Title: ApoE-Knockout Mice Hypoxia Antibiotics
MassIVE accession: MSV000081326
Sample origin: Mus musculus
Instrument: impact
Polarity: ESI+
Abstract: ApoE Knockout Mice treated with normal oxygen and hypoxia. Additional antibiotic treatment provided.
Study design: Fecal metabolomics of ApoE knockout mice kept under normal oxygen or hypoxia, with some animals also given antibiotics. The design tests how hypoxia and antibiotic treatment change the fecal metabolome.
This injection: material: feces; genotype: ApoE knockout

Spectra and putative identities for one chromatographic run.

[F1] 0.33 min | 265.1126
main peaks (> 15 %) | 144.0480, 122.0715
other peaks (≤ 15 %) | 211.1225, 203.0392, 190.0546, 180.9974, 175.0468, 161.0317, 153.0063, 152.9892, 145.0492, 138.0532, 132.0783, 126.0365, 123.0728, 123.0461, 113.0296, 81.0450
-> Ion formula C12H17N4OS+; adduct and structure open. Likely class: Diazines. (p = 0.99).
Annotated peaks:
  m/z 81.0450 C4H5N2+ (loss of C8H12N2OS)
  m/z 122.0715 C6H8N3+ (loss of C6H9NOS)
  m/z 126.0365 C6H8NS+ (loss of C6H9N3O)
  m/z 144.0480 C6H10NOS+ (loss of C6H7N3)

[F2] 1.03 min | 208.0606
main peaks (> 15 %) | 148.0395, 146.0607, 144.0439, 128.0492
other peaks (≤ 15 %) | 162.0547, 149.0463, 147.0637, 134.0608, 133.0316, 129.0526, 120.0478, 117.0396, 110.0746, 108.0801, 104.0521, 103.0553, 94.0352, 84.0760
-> Ion C10H10NO4+, likely [M+H]+ of C10H9NO4; structure open. (p = 0.71).
Annotated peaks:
  m/z 103.0553 C8H7+ (loss of C2H3NO4)
  m/z 108.0801 C7H10N+ (loss of C3O4)
  m/z 128.0492 C9H6N+ (loss of CH4O4)
  m/z 134.0608 C8H8NO+ (loss of C2H2O3)
  m/z 144.0439 C9H6NO+ (loss of CH2O2 + H2O)
  m/z 146.0607 C9H8NO+ (loss of CH2O3)
  m/z 148.0395 C8H6NO2+ (loss of C2H4O2)
  m/z 162.0547 C9H8NO2+ (loss of CH2O2)

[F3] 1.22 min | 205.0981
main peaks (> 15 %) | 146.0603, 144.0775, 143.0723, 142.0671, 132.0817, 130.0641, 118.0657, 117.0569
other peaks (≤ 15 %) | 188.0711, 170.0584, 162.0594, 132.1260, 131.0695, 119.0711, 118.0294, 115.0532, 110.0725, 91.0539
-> C11H12N2O2, [M+H]+: Tryptophan or an isomer (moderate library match). NC(Cc1c[nH]c2ccccc12)C(=O)O.
Annotated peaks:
  m/z 91.0539 C7H7+ (loss of C4H6N2O2)
  m/z 115.0532 C9H7+ (loss of C2H6N2O2)
  m/z 118.0657 C8H8N+ (loss of C3H5NO2)
  m/z 130.0641 C9H8N+ (loss of C2H5NO2)
  m/z 132.0817 C9H10N+ (loss of C2H3NO2)
  m/z 142.0671 C10H8N+ (loss of CH5NO2)
  m/z 146.0603 C9H8NO+ (loss of C2H5NO)
  m/z 188.0711 C11H10NO2+ (loss of NH3)

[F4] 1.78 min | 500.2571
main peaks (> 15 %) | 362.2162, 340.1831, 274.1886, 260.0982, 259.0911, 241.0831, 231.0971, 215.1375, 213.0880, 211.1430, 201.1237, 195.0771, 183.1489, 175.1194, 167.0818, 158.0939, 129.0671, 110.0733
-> Unassigned.

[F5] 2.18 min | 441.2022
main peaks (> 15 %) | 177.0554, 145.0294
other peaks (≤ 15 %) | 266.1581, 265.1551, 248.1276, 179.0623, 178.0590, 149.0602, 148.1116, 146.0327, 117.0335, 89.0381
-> Level 2: Diferuloyl putrescine | C24H28N2O6 | [M+H]+ | COc1cc(C=CC(=O)NCCCCNC(=O)C=Cc2ccc(O)c(OC)c2)ccc1O Isomers are not excluded.
Annotated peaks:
  m/z 117.0335 C8H5O+
  m/z 145.0294 C9H5O2+
  m/z 149.0602 C9H9O2+ (*C=Cc1ccc(O)c(OC)c1)
  m/z 177.0554 C10H9O3+ feruloyl acylium
  m/z 248.1276 C14H18NO3+ (*CCCCNC(=O)C=Cc1ccc(O)c(OC)c1)
  m/z 265.1551 C14H21N2O3+ (*NCCCCNC(=O)C=Cc1ccc(O)c(OC)c1)

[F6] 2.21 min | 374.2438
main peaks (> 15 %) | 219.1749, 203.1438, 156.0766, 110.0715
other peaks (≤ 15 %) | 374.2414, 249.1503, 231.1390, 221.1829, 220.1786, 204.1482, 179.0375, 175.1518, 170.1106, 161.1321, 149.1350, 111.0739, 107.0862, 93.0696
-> Ion C21H32N3O3+, likely [M+H]+ of C21H31N3O3; structure open. (p = 0.95).
Chance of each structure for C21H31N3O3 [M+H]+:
  CC(C)(C)c1cc(CNC(Cc2cnc[nH]2)C(=O)O)cc(C(C)(C)C)c1O (in silico), p=0.20
  not listed, p=0.80
Annotated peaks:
  m/z 110.0715 C5H8N3+
  m/z 156.0766 C6H10N3O2+
  m/z 203.1438 C14H19O+ (loss of C7H13N3O2)
  m/z 219.1749 C15H23O+ (loss of C6H9N3O2)
  m/z 374.2414 C21H32N3O3+ precursor

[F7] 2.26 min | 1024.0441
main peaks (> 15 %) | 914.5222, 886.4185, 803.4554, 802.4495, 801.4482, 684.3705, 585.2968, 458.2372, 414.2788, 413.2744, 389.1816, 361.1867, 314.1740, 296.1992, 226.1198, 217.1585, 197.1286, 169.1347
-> Unassigned.

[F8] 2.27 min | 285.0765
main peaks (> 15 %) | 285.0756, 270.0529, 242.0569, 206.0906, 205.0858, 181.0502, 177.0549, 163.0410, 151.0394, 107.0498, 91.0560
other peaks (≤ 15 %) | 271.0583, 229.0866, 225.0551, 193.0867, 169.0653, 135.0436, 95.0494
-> Ion formula C16H13O5+; adduct and structure open. (p = 0.96).
Annotated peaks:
  m/z 91.0560 C7H7+ (loss of C9H6O5)
  m/z 95.0494 C6H7O+ (loss of C10H6O4)
  m/z 107.0498 C7H7O+ (loss of C9H6O4)
  m/z 135.0436 C8H7O2+ (loss of C8H6O3)
  m/z 151.0394 C8H7O3+ (loss of C8H6O2)
  m/z 163.0410 C9H7O3+ (loss of C7H6O2)
  m/z 169.0653 C12H9O+ (loss of C4H4O4)
  m/z 177.0549 C10H9O3+ (loss of C6H4O2)
  m/z 181.0502 C9H9O4+ (loss of C7H4O)
  m/z 225.0551 C14H9O3+ (loss of C2H4O2)
  m/z 229.0866 C14H13O3+ (loss of C2O2)
  m/z 285.0756 C16H13O5+ precursor

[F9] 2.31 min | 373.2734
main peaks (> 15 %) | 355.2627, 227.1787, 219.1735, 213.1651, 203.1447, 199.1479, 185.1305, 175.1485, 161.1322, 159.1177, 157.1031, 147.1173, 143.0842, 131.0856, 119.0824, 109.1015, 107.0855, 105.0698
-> The ion is best explained as C24H37O3+.
Annotated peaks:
  m/z 105.0698 C8H9+
  m/z 107.0855 C8H11+
  m/z 109.1015 C8H13+
  m/z 131.0856 C10H11+
  m/z 143.0842 C11H11+
  m/z 147.1173 C11H15+
  m/z 157.1031 C12H13+
  m/z 159.1177 C12H15+
  m/z 161.1322 C12H17+
  m/z 175.1485 C13H19+ (loss of C11H18O3)
  m/z 199.1479 C15H19+ (loss of C9H18O3)
  m/z 203.1447 C14H19O+ (loss of C10H18O2)
  m/z 213.1651 C16H21+ (loss of C8H16O3)
  m/z 219.1735 C15H23O+ (loss of C9H14O2)
  m/z 227.1787 C17H23+ (loss of C7H14O3)
  m/z 355.2627 C24H35O2+ (loss of H2O)

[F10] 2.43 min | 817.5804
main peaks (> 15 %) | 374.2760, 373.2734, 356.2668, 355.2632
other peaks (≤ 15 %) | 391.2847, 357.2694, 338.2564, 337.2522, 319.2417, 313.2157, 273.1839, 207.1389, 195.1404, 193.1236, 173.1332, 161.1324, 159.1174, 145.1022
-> Ion formula C48H81O10+; adduct and structure open. Likely class: Steroids and steroid derivatives. (p = 1.00).
Chance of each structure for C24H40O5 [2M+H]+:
  cholic acid, CC(CCC(=O)O)C1CCC2C3C(O)CC4CC(O)CCC4(C)C3CC(O)C12C, p=0.30
  not listed, p=0.70
Annotated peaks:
  m/z 159.1174 C12H15+
  m/z 319.2417 C24H31+
  m/z 337.2522 C24H33O+
  m/z 355.2632 C24H35O2+
  m/z 373.2734 C24H37O3+

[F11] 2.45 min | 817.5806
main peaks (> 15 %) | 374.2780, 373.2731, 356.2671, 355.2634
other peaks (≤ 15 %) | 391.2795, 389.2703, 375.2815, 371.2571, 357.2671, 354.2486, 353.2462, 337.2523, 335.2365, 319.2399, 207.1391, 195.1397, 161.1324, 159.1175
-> Ion formula C48H81O10+; adduct and structure open. Likely class: Steroids and steroid derivatives. (p = 1.00).
Chance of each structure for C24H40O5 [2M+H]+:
  cholic acid, CC(CCC(=O)O)C1CCC2C3C(O)CC4CC(O)CCC4(C)C3CC(O)C12C, p=0.30
  not listed, p=0.70
Annotated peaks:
  m/z 159.1175 C12H15+
  m/z 161.1324 C12H17+
  m/z 335.2365 C24H31O+
  m/z 337.2523 C24H33O+
  m/z 353.2462 C24H33O2+
  m/z 355.2634 C24H35O2+
  m/z 371.2571 C24H35O3+
  m/z 373.2731 C24H37O3+
  m/z 389.2703 C24H37O4+

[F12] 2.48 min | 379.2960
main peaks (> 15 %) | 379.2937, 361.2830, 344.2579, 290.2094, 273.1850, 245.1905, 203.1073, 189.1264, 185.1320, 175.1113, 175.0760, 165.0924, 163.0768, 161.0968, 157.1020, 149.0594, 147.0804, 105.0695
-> Best ion formula, uncertain: C22H39N2O3+. (p = 0.54).
Annotated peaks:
  m/z 105.0695 C8H9+
  m/z 147.0804 C10H11O+
  m/z 149.0594 C9H9O2+
  m/z 157.1020 C12H13+
  m/z 161.0968 C11H13O+
  m/z 163.0768 C10H11O2+
  m/z 165.0924 C10H13O2+
  m/z 175.0760 C11H11O2+
  m/z 175.1113 C12H15O+
  m/z 185.1320 C14H17+ (loss of C8H22N2O3)
  m/z 189.1264 C13H17O+ (loss of C9H22N2O2)
  m/z 203.1073 C13H15O2+ (loss of C9H24N2O)
  m/z 245.1905 C17H25O+ (loss of C5H14N2O2)
  m/z 290.2094 C18H28NO2+ (loss of C4H11NO)
  m/z 344.2579 C22H34NO2+ (loss of H2O + NH3)
  m/z 361.2830 C22H37N2O2+ (loss of H2O)
  m/z 379.2937 C22H39N2O3+ precursor

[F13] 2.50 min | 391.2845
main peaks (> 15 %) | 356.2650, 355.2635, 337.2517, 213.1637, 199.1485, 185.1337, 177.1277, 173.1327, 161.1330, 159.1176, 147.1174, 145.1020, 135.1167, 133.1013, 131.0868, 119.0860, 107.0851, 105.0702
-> Ion C24H39O4+, likely [M+H]+ of C24H38O4; structure open. Likely class: Steroids and steroid derivatives. (p = 0.81).
Chance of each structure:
  CC(CCC(=O)O)C1CCC2C3CC(=O)C4CC(O)CCC4(C)C3CCC12C as [M+H]+, p=0.16
  3beta,7beta-Dihydroxychol-5-en-24-oic Acid, CC(CCC(=O)O)C1CCC2C3C(O)C=C4CC(O)CCC4(C)C3CCC12C as [M+H]+, p=0.06
  Muricholic acid, CC(CCC(=O)O)C1CCC2C3C(O)C(O)C4CC(O)CCC4(C)C3CCC12C as [M+H-H2O]+, p=0.04
  12alpha-hydroxy-3-oxo-5beta-cholan-24-oate, CC(CCC(=O)O)C1CCC2C3CCC4CC(=O)CCC4(C)C3CC(O)C12C as [M+H]+, p=0.04
  not listed, p=0.70
Annotated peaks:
  m/z 105.0702 C8H9+
  m/z 107.0851 C8H11+
  m/z 119.0860 C9H11+
  m/z 131.0868 C10H11+
  m/z 133.1013 C10H13+
  m/z 135.1167 C10H15+
  m/z 145.1020 C11H13+
  m/z 147.1174 C11H15+
  m/z 159.1176 C12H15+
  m/z 161.1330 C12H17+
  m/z 173.1327 C13H17+
  m/z 177.1277 C12H17O+
  m/z 185.1337 C14H17+
  m/z 199.1485 C15H19+ (loss of C9H20O4)
  m/z 213.1637 C16H21+ (loss of C8H18O4)
  m/z 337.2517 C24H33O+ (loss of 3 H2O)
  m/z 355.2635 C24H35O2+ (loss of 2 H2O)

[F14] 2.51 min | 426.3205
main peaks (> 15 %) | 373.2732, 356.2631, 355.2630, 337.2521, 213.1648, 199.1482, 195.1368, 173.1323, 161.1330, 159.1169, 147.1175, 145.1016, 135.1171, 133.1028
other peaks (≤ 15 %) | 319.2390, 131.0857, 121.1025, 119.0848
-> Ion formula C24H44NO5+; adduct and structure open. Likely class: Steroids and steroid derivatives. (p = 1.00).
Annotated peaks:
  m/z 119.0848 C9H11+
  m/z 121.1025 C9H13+
  m/z 131.0857 C10H11+
  m/z 133.1028 C10H13+
  m/z 135.1171 C10H15+
  m/z 145.1016 C11H13+
  m/z 147.1175 C11H15+
  m/z 159.1169 C12H15+
  m/z 161.1330 C12H17+
  m/z 173.1323 C13H17+
  m/z 195.1368 C12H19O2+
  m/z 199.1482 C15H19+
  m/z 213.1648 C16H21+
  m/z 337.2521 C24H33O+ (loss of H11NO4)
  m/z 355.2630 C24H35O2+ (loss of H9NO3)
  m/z 356.2631 C23H34NO2+ (loss of CH10O3)
  m/z 373.2732 C24H37O3+ (loss of 2 H2O + NH3)

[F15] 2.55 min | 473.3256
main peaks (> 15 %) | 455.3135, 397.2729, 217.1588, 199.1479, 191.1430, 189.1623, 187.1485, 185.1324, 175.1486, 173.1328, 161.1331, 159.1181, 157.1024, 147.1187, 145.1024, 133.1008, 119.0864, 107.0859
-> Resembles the [M+H]+ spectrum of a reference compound (C=C(C)C1CCC2(C(=O)O)CCC3(C)C(CCC4C5(C)CCC(=O)C(C)(C)C5C(O)CC43C)C12, m/z 471.3469); the precursor differs by +O -CH2. Ion C29H45O5+, neutral C29H44O5. The scaffold is a hypothesis.
Annotated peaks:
  m/z 107.0859 C8H11+
  m/z 119.0864 C9H11+
  m/z 133.1008 C10H13+
  m/z 145.1024 C11H13+
  m/z 147.1187 C11H15+
  m/z 157.1024 C12H13+
  m/z 159.1181 C12H15+
  m/z 161.1331 C12H17+
  m/z 173.1328 C13H17+
  m/z 175.1486 C13H19+
  m/z 185.1324 C14H17+
  m/z 187.1485 C14H19+
  m/z 189.1623 C14H21+
  m/z 191.1430 C13H19O+
  m/z 199.1479 C15H19+
  m/z 217.1588 C15H21O+
  m/z 455.3135 C29H43O4+ (loss of H2O)

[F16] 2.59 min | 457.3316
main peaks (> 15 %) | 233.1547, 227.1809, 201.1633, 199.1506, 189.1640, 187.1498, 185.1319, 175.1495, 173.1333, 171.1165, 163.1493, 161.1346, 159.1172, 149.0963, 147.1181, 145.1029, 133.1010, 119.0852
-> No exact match. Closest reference: Bridgesigenin A, CC1(CO)CC2C3=CCC4C5(C)CCC(O)C(C)(C)C5CCC4(C)C3(C)C3CC2(CC1O)C(=O)O3 ([M+H]+ 487.3418), shifted by -30.0106 (-CH2O). That gives C29H44O4 ([M+H]+). The formula is firmer than the structure.
Annotated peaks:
  m/z 119.0852 C9H11+
  m/z 133.1010 C10H13+
  m/z 145.1029 C11H13+
  m/z 147.1181 C11H15+
  m/z 159.1172 C12H15+
  m/z 161.1346 C12H17+
  m/z 163.1493 C12H19+
  m/z 171.1165 C13H15+
  m/z 173.1333 C13H17+
  m/z 175.1495 C13H19+
  m/z 185.1319 C14H17+
  m/z 187.1498 C14H19+
  m/z 189.1640 C14H21+
  m/z 199.1506 C15H19+
  m/z 201.1633 C15H21+
  m/z 227.1809 C17H23+
  m/z 233.1547 C15H21O2+

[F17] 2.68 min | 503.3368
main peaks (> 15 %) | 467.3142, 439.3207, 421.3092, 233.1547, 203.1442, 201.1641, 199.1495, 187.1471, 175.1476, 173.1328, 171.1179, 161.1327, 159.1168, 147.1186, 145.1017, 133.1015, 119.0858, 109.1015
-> [M+H]+ of C30H46O6. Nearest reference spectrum ilexgeninA, OC(=O)C1(C)C(O)CCC2(C)C1CCC1(C)C2CC=C2C3C(C(=O)O)(CCC(C)C3(C)O)CCC21C; the fit is partial, so an isomer is as likely. Belongs to Prenol lipids.
Annotated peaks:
  m/z 109.1015 C8H13+
  m/z 119.0858 C9H11+
  m/z 133.1015 C10H13+
  m/z 145.1017 C11H13+
  m/z 147.1186 C11H15+
  m/z 159.1168 C12H15+
  m/z 161.1327 C12H17+
  m/z 171.1179 C13H15+
  m/z 173.1328 C13H17+
  m/z 175.1476 C13H19+
  m/z 187.1471 C14H19+
  m/z 199.1495 C15H19+
  m/z 201.1641 C15H21+
  m/z 421.3092 C29H41O2+ (loss of CH6O4)
  m/z 439.3207 C29H43O3+ (loss of CH2O2 + H2O)
  m/z 467.3142 C30H43O4+ (loss of 2 H2O)

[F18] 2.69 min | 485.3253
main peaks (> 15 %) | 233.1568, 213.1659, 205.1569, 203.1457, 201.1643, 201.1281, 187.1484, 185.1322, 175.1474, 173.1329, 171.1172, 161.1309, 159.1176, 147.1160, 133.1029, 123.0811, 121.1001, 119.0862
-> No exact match. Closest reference: ilexgeninA, CC1CCC2(C(=O)O)CCC3(C)C(=CCC4C5(C)CCC(O)C(C)(C(=O)O)C5CCC43C)C2C1(C)O ([M+H]+ 503.3367), shifted by -18.0106 (-H2O). That gives C30H45O5+. The formula is firmer than the structure.
Annotated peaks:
  m/z 119.0862 C9H11+
  m/z 121.1001 C9H13+
  m/z 133.1029 C10H13+
  m/z 147.1160 C11H15+
  m/z 159.1176 C12H15+
  m/z 171.1172 C13H15+
  m/z 173.1329 C13H17+
  m/z 175.1474 C13H19+
  m/z 185.1322 C14H17+
  m/z 187.1484 C14H19+
  m/z 201.1281 C14H17O+
  m/z 201.1643 C15H21+
  m/z 203.1457 C14H19O+
  m/z 213.1659 C16H21+

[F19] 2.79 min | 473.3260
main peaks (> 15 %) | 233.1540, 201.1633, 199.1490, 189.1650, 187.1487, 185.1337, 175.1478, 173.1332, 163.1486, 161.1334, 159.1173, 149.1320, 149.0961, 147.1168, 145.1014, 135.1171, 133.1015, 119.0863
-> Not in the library, but it fragments like Platanic acid (CC(=O)C1CCC2(C(=O)O)CCC3(C)C(CCC4C5(C)CCC(O)C(C)(C)C5CCC43C)C12) offset by +13.9793 = +O -H2. Ion C29H45O5+, neutral C29H44O5. The formula is firmer than the structure.
Annotated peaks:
  m/z 119.0863 C9H11+
  m/z 133.1015 C10H13+
  m/z 135.1171 C10H15+
  m/z 145.1014 C11H13+
  m/z 147.1168 C11H15+
  m/z 149.0961 C10H13O+
  m/z 149.1320 C11H17+
  m/z 159.1173 C12H15+
  m/z 161.1334 C12H17+
  m/z 163.1486 C12H19+
  m/z 173.1332 C13H17+
  m/z 175.1478 C13H19+
  m/z 185.1337 C14H17+
  m/z 187.1487 C14H19+
  m/z 189.1650 C14H21+
  m/z 201.1633 C15H21+
  m/z 233.1540 C15H21O2+

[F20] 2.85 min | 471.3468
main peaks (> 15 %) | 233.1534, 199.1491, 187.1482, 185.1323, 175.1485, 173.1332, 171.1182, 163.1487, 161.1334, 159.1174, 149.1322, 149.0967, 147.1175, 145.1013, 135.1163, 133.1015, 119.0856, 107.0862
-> Ion C30H47O4+, likely [M+H]+ of C30H46O4; structure open. Likely class: Prenol lipids. (p = 0.94).
Annotated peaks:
  m/z 107.0862 C8H11+
  m/z 119.0856 C9H11+
  m/z 133.1015 C10H13+
  m/z 135.1163 C10H15+
  m/z 145.1013 C11H13+
  m/z 147.1175 C11H15+
  m/z 149.0967 C10H13O+
  m/z 149.1322 C11H17+
  m/z 159.1174 C12H15+
  m/z 161.1334 C12H17+
  m/z 163.1487 C12H19+
  m/z 171.1182 C13H15+
  m/z 173.1332 C13H17+
  m/z 175.1485 C13H19+
  m/z 185.1323 C14H17+
  m/z 187.1482 C14H19+
  m/z 199.1491 C15H19+
  m/z 233.1534 C15H21O2+

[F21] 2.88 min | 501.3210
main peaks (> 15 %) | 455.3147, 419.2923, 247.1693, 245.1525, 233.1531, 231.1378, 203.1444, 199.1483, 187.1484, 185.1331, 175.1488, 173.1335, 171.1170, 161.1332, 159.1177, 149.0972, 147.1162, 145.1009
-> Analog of Bridgesigenin A (CC1(CO)CC2C3=CCC4C5(C)CCC(O)C(C)(C)C5CCC4(C)C3(C)C3CC2(CC1O)C(=O)O3); mass difference +13.9793, +O -H2. Likely C30H44O6, observed as [M+H]+. The link is tentative.
Annotated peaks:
  m/z 145.1009 C11H13+
  m/z 147.1162 C11H15+
  m/z 149.0972 C10H13O+
  m/z 159.1177 C12H15+
  m/z 161.1332 C12H17+
  m/z 171.1170 C13H15+
  m/z 173.1335 C13H17+
  m/z 175.1488 C13H19+
  m/z 185.1331 C14H17+
  m/z 187.1484 C14H19+
  m/z 199.1483 C15H19+
  m/z 203.1444 C14H19O+
  m/z 231.1378 C15H19O2+
  m/z 233.1531 C15H21O2+
  m/z 245.1525 C16H21O2+

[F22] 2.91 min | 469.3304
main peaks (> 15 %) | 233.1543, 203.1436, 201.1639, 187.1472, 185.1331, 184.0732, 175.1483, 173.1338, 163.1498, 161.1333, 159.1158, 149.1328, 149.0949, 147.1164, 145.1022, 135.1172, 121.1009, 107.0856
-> Best formula C30H44O4 as [M+H]+; not identified further.
Annotated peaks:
  m/z 107.0856 C8H11+
  m/z 121.1009 C9H13+
  m/z 135.1172 C10H15+
  m/z 145.1022 C11H13+
  m/z 147.1164 C11H15+
  m/z 149.0949 C10H13O+
  m/z 149.1328 C11H17+
  m/z 159.1158 C12H15+
  m/z 161.1333 C12H17+
  m/z 163.1498 C12H19+
  m/z 173.1338 C13H17+
  m/z 175.1483 C13H19+
  m/z 185.1331 C14H17+
  m/z 187.1472 C14H19+
  m/z 201.1639 C15H21+
  m/z 203.1436 C14H19O+
  m/z 233.1543 C15H21O2+

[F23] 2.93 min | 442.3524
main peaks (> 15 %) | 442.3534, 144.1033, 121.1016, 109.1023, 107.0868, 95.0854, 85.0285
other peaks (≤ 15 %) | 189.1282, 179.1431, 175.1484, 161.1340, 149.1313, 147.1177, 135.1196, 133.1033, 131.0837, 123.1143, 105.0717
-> [M+H]+ of CAR 18:1;O, C25H47NO5 (rule-based lipid annotation).
Annotated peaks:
  m/z 85.0285 C4H5O2+
  m/z 95.0854 C7H11+
  m/z 105.0717 C8H9+
  m/z 107.0868 C8H11+
  m/z 109.1023 C8H13+
  m/z 121.1016 C9H13+
  m/z 133.1033 C10H13+
  m/z 144.1033 C7H14NO2+
  m/z 147.1177 C11H15+
  m/z 149.1313 C11H17+
  m/z 161.1340 C12H17+
  m/z 175.1484 C13H19+
  m/z 179.1431 C12H19O+
  m/z 189.1282 C13H17O+
  m/z 442.3534 C25H48NO5+ precursor

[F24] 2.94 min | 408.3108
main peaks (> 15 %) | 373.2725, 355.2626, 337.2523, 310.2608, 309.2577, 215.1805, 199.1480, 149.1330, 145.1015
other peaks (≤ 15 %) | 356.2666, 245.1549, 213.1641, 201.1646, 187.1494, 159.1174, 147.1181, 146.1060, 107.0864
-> Tentative: 12-Ketolithocholic acid (C24H38O4, [M+NH4]+), CC(CCC(=O)O)C1CCC2C3CCC4CC(O)CCC4(C)C3CC(=O)C12C, or a close isomer. (Lipids and lipid-like molecules / Steroids and steroid derivatives).
Annotated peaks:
  m/z 107.0864 C8H11+
  m/z 145.1015 C11H13+
  m/z 147.1181 C11H15+
  m/z 149.1330 C11H17+
  m/z 159.1174 C12H15+
  m/z 187.1494 C14H19+
  m/z 199.1480 C15H19+
  m/z 201.1646 C15H21+
  m/z 213.1641 C16H21+ (loss of C8H21NO4)
  m/z 215.1805 C16H23+ (loss of C8H19NO4)
  m/z 309.2577 C23H33+ (loss of CH9NO4)
  m/z 337.2523 C24H33O+ (loss of H9NO3)
  m/z 355.2626 C24H35O2+ (loss of 2 H2O + NH3)
  m/z 373.2725 C24H37O3+ (loss of H2O + NH3)

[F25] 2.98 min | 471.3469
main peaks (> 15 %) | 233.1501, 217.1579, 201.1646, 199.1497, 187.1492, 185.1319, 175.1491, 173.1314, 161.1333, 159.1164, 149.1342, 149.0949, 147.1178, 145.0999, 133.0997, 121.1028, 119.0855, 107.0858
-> Ion C30H47O4+, likely [M+H]+ of C30H46O4; structure open. (p = 0.91).
Annotated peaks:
  m/z 107.0858 C8H11+
  m/z 119.0855 C9H11+
  m/z 121.1028 C9H13+
  m/z 133.0997 C10H13+
  m/z 145.0999 C11H13+
  m/z 147.1178 C11H15+
  m/z 149.0949 C10H13O+
  m/z 149.1342 C11H17+
  m/z 159.1164 C12H15+
  m/z 161.1333 C12H17+
  m/z 173.1314 C13H17+
  m/z 175.1491 C13H19+
  m/z 185.1319 C14H17+
  m/z 187.1492 C14H19+
  m/z 199.1497 C15H19+
  m/z 201.1646 C15H21+
  m/z 217.1579 C15H21O+

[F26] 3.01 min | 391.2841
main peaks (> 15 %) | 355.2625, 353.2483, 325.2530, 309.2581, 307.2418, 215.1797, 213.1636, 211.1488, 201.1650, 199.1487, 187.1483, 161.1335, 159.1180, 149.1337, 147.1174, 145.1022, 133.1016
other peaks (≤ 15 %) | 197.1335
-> C24H38O4, [M+H]+: 12-Ketolithocholic acid or an isomer (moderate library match). C1CC(O)CC2CCC3C(CC(=O)C4(C)C(C(C)CCC(=O)O)CCC34)C12C.
Annotated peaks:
  m/z 133.1016 C10H13+
  m/z 145.1022 C11H13+
  m/z 147.1174 C11H15+
  m/z 149.1337 C11H17+
  m/z 159.1180 C12H15+
  m/z 161.1335 C12H17+
  m/z 187.1483 C14H19+
  m/z 199.1487 C15H19+ (loss of C9H20O4)
  m/z 201.1650 C15H21+ (loss of C9H18O4)
  m/z 211.1488 C16H19+ (loss of C8H20O4)
  m/z 213.1636 C16H21+ (loss of C8H18O4)
  m/z 215.1797 C16H23+ (loss of C8H16O4)
  m/z 309.2581 C23H33+ (loss of CH6O4)
  m/z 355.2625 C24H35O2+ (loss of 2 H2O)

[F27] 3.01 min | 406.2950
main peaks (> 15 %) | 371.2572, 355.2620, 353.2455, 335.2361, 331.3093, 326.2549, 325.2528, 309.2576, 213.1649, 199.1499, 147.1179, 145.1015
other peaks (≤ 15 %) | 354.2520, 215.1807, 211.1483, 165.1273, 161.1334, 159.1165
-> Ion C24H40NO4+, likely [M+NH4]+ of C24H36O4; structure open. Likely class: Steroids and steroid derivatives. (p = 0.94).
Chance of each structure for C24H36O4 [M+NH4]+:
  3,12-Diketocholanic acid, CC(CCC(=O)O)C1CCC2C3CCC4CC(=O)CCC4(C)C3CC(=O)C12C, p=0.45
  3,7-Diketocholanic acid, CC(CCC(=O)O)C1CCC2C3C(=O)CC4CC(=O)CCC4(C)C3CCC12C, p=0.07
  not listed, p=0.48
Annotated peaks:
  m/z 145.1015 C11H13+
  m/z 147.1179 C11H15+
  m/z 159.1165 C12H15+
  m/z 161.1334 C12H17+
  m/z 165.1273 C11H17O+
  m/z 199.1499 C15H19+
  m/z 211.1483 C16H19+ (loss of C8H21NO4)
  m/z 213.1649 C16H21+ (loss of C8H19NO4)
  m/z 215.1807 C16H23+ (loss of C8H17NO4)
  m/z 309.2576 C23H33+ (loss of CH7NO4)
  m/z 325.2528 C23H33O+ (loss of CH7NO3)
  m/z 335.2361 C24H31O+ (loss of H9NO3)
  m/z 353.2455 C24H33O2+ (loss of 2 H2O + NH3)
  m/z 371.2572 C24H35O3+ (loss of H2O + NH3)

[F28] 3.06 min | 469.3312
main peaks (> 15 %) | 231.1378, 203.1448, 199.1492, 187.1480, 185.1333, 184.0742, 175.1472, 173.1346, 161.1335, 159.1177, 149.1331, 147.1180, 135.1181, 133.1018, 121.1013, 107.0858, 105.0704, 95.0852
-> Formula C30H44O4 ([M+H]+), rings plus double bonds: 9. No structure assigned.
Annotated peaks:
  m/z 95.0852 C7H11+
  m/z 105.0704 C8H9+
  m/z 107.0858 C8H11+
  m/z 121.1013 C9H13+
  m/z 133.1018 C10H13+
  m/z 135.1181 C10H15+
  m/z 147.1180 C11H15+
  m/z 149.1331 C11H17+
  m/z 159.1177 C12H15+
  m/z 161.1335 C12H17+
  m/z 173.1346 C13H17+
  m/z 175.1472 C13H19+
  m/z 185.1333 C14H17+
  m/z 187.1480 C14H19+
  m/z 199.1492 C15H19+
  m/z 203.1448 C14H19O+
  m/z 231.1378 C15H19O2+

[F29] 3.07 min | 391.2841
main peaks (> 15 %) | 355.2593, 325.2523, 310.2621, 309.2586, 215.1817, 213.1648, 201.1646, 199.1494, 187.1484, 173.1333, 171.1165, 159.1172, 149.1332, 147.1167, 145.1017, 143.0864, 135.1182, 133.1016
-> Formula C24H38O4, ion [M+H]+. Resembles 12-Ketolithocholic acid (CC(CCC(=O)O)C1CCC2C3CCC4CC(O)CCC4(C)C3CC(=O)C12C) but not peak for peak; possibly an isomer. Belongs to Lipids and lipid-like molecules > Steroids and steroid derivatives.
Annotated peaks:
  m/z 133.1016 C10H13+
  m/z 135.1182 C10H15+
  m/z 145.1017 C11H13+
  m/z 147.1167 C11H15+
  m/z 149.1332 C11H17+
  m/z 159.1172 C12H15+
  m/z 171.1165 C13H15+
  m/z 173.1333 C13H17+
  m/z 187.1484 C14H19+
  m/z 199.1494 C15H19+ (loss of C9H20O4)
  m/z 201.1646 C15H21+ (loss of C9H18O4)
  m/z 213.1648 C16H21+ (loss of C8H18O4)
  m/z 215.1817 C16H23+ (loss of C8H16O4)
  m/z 309.2586 C23H33+ (loss of CH6O4)
